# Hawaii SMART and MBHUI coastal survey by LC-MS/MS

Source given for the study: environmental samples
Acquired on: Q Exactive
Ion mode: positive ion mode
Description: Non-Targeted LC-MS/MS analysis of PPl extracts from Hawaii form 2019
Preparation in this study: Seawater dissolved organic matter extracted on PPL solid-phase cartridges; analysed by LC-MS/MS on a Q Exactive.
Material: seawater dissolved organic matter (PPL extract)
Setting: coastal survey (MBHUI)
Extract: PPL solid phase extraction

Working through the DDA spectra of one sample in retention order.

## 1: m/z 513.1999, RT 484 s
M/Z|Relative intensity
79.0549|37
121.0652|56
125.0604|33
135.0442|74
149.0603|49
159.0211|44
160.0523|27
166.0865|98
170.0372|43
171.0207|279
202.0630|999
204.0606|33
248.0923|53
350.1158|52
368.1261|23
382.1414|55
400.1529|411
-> Unknown.

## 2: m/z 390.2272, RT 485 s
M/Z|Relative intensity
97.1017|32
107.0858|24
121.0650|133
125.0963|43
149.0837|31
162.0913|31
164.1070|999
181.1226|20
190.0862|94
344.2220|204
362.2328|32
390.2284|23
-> Ion formula C22H32NO5+; adduct and structure open. Estimated probability 0.99.
Peak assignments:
- 390.2284 C22H32NO5+ (precursor)
- 344.2220 C21H30NO3+ loss of CH2O2
- 190.0862 C11H12NO2+
- 164.1070 C10H14NO+
- 125.0963 C8H13O+
- 121.0650 C8H9O+

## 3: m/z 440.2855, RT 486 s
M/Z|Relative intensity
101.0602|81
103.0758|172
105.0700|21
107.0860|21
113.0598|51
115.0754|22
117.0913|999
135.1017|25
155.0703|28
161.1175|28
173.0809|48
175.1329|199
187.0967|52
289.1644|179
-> Likely formula C20H38O9 ([M+NH4]+, ion C20H42NO9+). Estimated probability 0.97.
Peak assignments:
- 187.0967 C9H15O4+
- 175.1329 C9H19O3+
- 173.0809 C8H13O4+
- 117.0913 C6H13O2+
- 113.0598 C6H9O2+
- 103.0758 C5H11O2+
- 101.0602 C5H9O2+

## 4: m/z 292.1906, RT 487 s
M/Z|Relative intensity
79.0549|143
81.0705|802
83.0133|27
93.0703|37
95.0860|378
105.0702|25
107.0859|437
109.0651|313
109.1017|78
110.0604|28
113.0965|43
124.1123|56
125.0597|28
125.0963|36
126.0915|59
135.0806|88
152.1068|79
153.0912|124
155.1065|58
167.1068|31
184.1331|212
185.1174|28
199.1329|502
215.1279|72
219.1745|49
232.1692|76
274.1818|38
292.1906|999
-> Ion formula C17H26NO3+; adduct and structure open. Estimated probability 0.97.
Peak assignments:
- 292.1906 C17H26NO3+ (precursor)
- 274.1818 C17H24NO2+ loss of H2O
- 219.1745 C15H23O+ loss of C2H3NO2
- 199.1329 C11H19O3+ loss of C6H7N
- 184.1331 C10H18NO2+
- 155.1065 C9H15O2+
- 153.0912 C9H13O2+
- 152.1068 C9H14NO+
- 135.0806 C9H11O+
- 126.0915 C7H12NO+
- 125.0963 C8H13O+
- 124.1123 C8H14N+
- 113.0965 C7H13O+
- 109.1017 C8H13+
- 109.0651 C7H9O+
- 107.0859 C8H11+
- 95.0860 C7H11+
- 93.0703 C7H9+
- 81.0705 C6H9+
- 79.0549 C6H7+

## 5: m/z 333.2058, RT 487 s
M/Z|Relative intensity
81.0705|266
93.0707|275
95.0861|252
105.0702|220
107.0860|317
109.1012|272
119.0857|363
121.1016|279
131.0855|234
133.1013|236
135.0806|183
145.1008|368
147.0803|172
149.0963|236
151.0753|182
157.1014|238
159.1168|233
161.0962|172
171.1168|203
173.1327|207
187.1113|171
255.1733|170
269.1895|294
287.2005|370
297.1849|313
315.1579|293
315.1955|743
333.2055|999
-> Ion formula C20H29O4+; adduct and structure open. Estimated probability 1.00.
Peak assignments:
- 333.2055 C20H29O4+ (precursor)
- 315.1955 C20H27O3+ loss of H2O
- 297.1849 C20H25O2+ loss of 2 H2O
- 287.2005 C19H27O2+ loss of CH2O2
- 173.1327 C13H17+
- 171.1168 C13H15+
- 161.0962 C11H13O+
- 159.1168 C12H15+
- 157.1014 C12H13+
- 151.0753 C9H11O2+
- 149.0963 C10H13O+
- 147.0803 C10H11O+
- 145.1008 C11H13+
- 135.0806 C9H11O+
- 133.1013 C10H13+
- 131.0855 C10H11+
- 121.1016 C9H13+
- 119.0857 C9H11+
- 109.1012 C8H13+
- 107.0860 C8H11+
- 105.0702 C8H9+
- 95.0861 C7H11+
- 93.0707 C7H9+
- 81.0705 C6H9+

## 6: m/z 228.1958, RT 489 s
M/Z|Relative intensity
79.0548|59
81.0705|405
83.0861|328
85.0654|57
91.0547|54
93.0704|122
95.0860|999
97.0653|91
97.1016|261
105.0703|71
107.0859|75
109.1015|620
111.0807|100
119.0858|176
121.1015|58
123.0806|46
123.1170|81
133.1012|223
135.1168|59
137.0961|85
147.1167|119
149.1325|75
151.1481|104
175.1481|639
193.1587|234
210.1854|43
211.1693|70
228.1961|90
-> Ion formula C13H26NO2+; adduct and structure open. Estimated probability 1.00.
Peak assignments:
- 228.1961 C13H26NO2+ (precursor)
- 211.1693 C13H23O2+ loss of NH3
- 210.1854 C13H24NO+ loss of H2O
- 193.1587 C13H21O+ loss of H2O + NH3
- 175.1481 C13H19+ loss of 2 H2O + NH3
- 151.1481 C11H19+ loss of C2H7NO2
- 149.1325 C11H17+ loss of C2H9NO2
- 147.1167 C11H15+ loss of C2H11NO2
- 135.1168 C10H15+ loss of C3H11NO2
- 133.1012 C10H13+ loss of C3H13NO2
- 123.1170 C9H15+
- 123.0806 C8H11O+
- 121.1015 C9H13+
- 119.0858 C9H11+
- 111.0807 C7H11O+
- 109.1015 C8H13+
- 107.0859 C8H11+
- 105.0703 C8H9+
- 97.1016 C7H13+
- 97.0653 C6H9O+
- 95.0860 C7H11+
- 93.0704 C7H9+
- 91.0547 C7H7+
- 85.0654 C5H9O+
- 83.0861 C6H11+
- 81.0705 C6H9+
- 79.0548 C6H7+

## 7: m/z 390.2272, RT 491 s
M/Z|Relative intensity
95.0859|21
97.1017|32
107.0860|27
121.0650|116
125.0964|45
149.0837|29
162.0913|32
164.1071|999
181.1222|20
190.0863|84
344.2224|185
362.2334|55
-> Ion formula C22H32NO5+; adduct and structure open. Estimated probability 0.99.
Peak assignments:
- 362.2334 C21H32NO4+ loss of CO
- 344.2224 C21H30NO3+ loss of CH2O2
- 190.0863 C11H12NO2+
- 164.1071 C10H14NO+
- 125.0964 C8H13O+
- 121.0650 C8H9O+

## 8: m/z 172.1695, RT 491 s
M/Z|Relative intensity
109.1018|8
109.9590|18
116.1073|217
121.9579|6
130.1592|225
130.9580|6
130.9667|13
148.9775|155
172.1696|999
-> Likely formula C10H21NO ([M+H]+, ion C10H22NO+). Likely class: Carboxylic acids and derivatives. Estimated probability 0.96.
Structure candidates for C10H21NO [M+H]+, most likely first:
- N,N-Dibutylacetamide, CCCCN(CCCC)C(C)=O 0.17
- other 0.83
Peak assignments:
- 172.1696 C10H22NO+ (precursor)
- 130.1592 C8H20N+ loss of C2H2O
- 116.1073 C6H14NO+ loss of C4H8
